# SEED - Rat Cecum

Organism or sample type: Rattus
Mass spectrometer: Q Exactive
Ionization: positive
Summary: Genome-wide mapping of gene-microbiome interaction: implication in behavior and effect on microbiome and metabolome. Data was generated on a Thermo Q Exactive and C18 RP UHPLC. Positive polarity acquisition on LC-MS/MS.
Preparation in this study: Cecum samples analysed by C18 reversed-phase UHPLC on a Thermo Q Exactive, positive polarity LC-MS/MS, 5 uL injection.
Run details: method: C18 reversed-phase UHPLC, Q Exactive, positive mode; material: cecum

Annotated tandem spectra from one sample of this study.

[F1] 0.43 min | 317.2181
- (70.0655 24) C4H8N+
- (72.0811 30) C4H10N+
- (84.0444 8) C4H6NO+
- (84.0809 91) C5H10N+
- (86.0964 31) C5H12N+
- (110.0715 5) C5H8N3+
- (112.0870 6) C5H10N3+
- (129.1021 100) C6H13N2O+
- (130.0498 8) C5H8NO3+
- (130.0869 5) C6H12NO2+
- (143.1181 24) C7H15N2O+
- (147.0765 23) C5H11N2O3+
- (147.1127 18) C6H15N2O2+
- (155.0430 17)
- (157.1339 5) C8H17N2O+
- (186.1241 8) C8H16N3O2+
- (214.1843 4)
- (317.2167 22) precursor
Call: Likely formula C14H28N4O4 ([M+H]+, ion C14H29N4O4+). Class: Polypeptides.

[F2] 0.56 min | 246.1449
- (69.0703 17) C5H9+
- (70.0654 22) C4H8N+
- (72.0811 15) C4H10N+
- (84.0809 17) C5H10N+
- (86.0964 57) C5H12N+
- (87.0553 56) C3H7N2O+
- (98.0237 14) C4H4NO2+
- (110.0237 19) C5H4NO2+
- (132.1020 23) C6H14NO2+
- (141.1021 73) C7H13N2O+
- (147.1132 15)
- (166.0863 100) C9H12NO2+ (CH8N2O2 lost)
- (183.1130 8) C9H15N2O2+ (CH5NO2 lost)
- (187.1076 57) C8H15N2O3+ (C2H5NO lost)
- (200.1397 15) C9H18N3O2+ (CH2O2 lost)
- (211.1070 8) C10H15N2O3+ (H2O + NH3 lost)
- (212.0920 69)
- (229.1186 19) C10H17N2O4+ (NH3 lost)
Call: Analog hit: aspartylleucine | CC(C)CC(NC(=O)C(N)CC(=O)O)C(=O)O | [M+H]+ | delta -0.9840 | +HN -O. (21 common, 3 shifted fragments) Ion C10H20N3O4+, neutral C10H19N3O4. The link is tentative.

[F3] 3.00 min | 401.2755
- (53.9033 5)
- (61.9599 5)
- (70.0652 9) C4H8N+
- (72.0811 84) C4H10N+
- (84.0809 24) C5H10N+
- (86.0966 100) C5H12N+
- (89.1071 7) C4H13N2+
- (97.0220 5)
- (100.9889 6)
- (107.0496 11) C7H7O+
- (120.0809 9) C8H10N+
- (129.1023 12) C6H13N2O+
- (157.0968 7) C7H13N2O2+
- (171.1127 8) C8H15N2O2+
- (185.1653 27) C10H21N2O+
- (213.1595 6) C11H21N2O2+
- (258.9598 6)
Call: Likely formula C19H36N4O5 ([M+H]+, ion C19H37N4O5+). Class: Polypeptides.

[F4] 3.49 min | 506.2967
- (56.9476 6)
- (86.0965 64) C5H12N+
- (101.0713 8) C4H9N2O+
- (120.0809 100) C8H10N+
- (200.1393 9) C9H18N3O2+
- (217.0977 15) C12H13N2O2+
- (245.0923 11) C13H13N2O3+
- (262.1187 65) C13H16N3O3+
- (365.9318 8)
- (467.4159 8)
Call: Likely formula C25H39N5O6 ([M+H]+, ion C25H40N5O6+). Class: Polypeptides.

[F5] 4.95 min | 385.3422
- (50.0585 5)
- (72.0811 45) C4H10N+
- (79.9680 5)
- (95.0856 7) C7H11+
- (99.0944 6)
- (121.1014 7) C9H13+
- (350.3062 81) C22H40NO2+ (H2O + NH3 lost)
- (367.3322 100) C22H43N2O2+ (H2O lost)
- (385.3440 30) precursor
Call: Likely formula C22H44N2O3 ([M+H]+, ion C22H45N2O3+).

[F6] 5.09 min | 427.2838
- (53.9123 5)
- (53.9720 6)
- (81.0702 8) C6H9+
- (95.0857 7) C7H11+
- (105.0699 8) C8H9+
- (107.0855 16) C8H11+
- (109.1015 12) C8H13+
- (162.1368 7)
- (173.0962 100) C12H13O+
- (187.1125 12) C13H15O+
- (191.1063 74) C12H15O2+
- (237.1851 12) C15H25O2+
- (249.1877 6)
- (314.1037 8)
- (402.3881 7)
- (427.2845 34) precursor
Call: The ion is C27H39O4+. Class: Steroids and steroid derivatives.

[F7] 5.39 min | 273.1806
- (69.0702 100) C5H9+
- (88.0760 5) C4H10NO+
- (105.8523 5)
- (111.1167 93) C8H15+
- (139.1119 43) C9H15O+
- (157.1225 23) C9H17O2+
- (185.1534 60) C11H21O2+ (C2H4N2O2 lost)
- (254.2497 5)
- (273.1822 8) precursor
Call: Best ion formula, uncertain: C13H25N2O4+.

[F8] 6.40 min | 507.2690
- (57.0704 8) C4H9+
- (71.0858 8) C5H11+
- (81.0699 4) C6H9+
- (85.1009 5) C6H13+
- (95.0854 8) C7H11+
- (140.9914 4)
- (176.9921 49) C3H7NaO5P+
- (195.0029 100) C3H9NaO6P+
- (313.2727 63) C19H37O3+
- (415.2227 7) C19H37NaO6P+ (C3H8O3 lost)
- (444.8581 4)
- (465.3304 5)
- (489.2547 6)
- (507.2678 65) precursor
Call: [M+Na]+ of LPG 16:0, C22H45O9P.
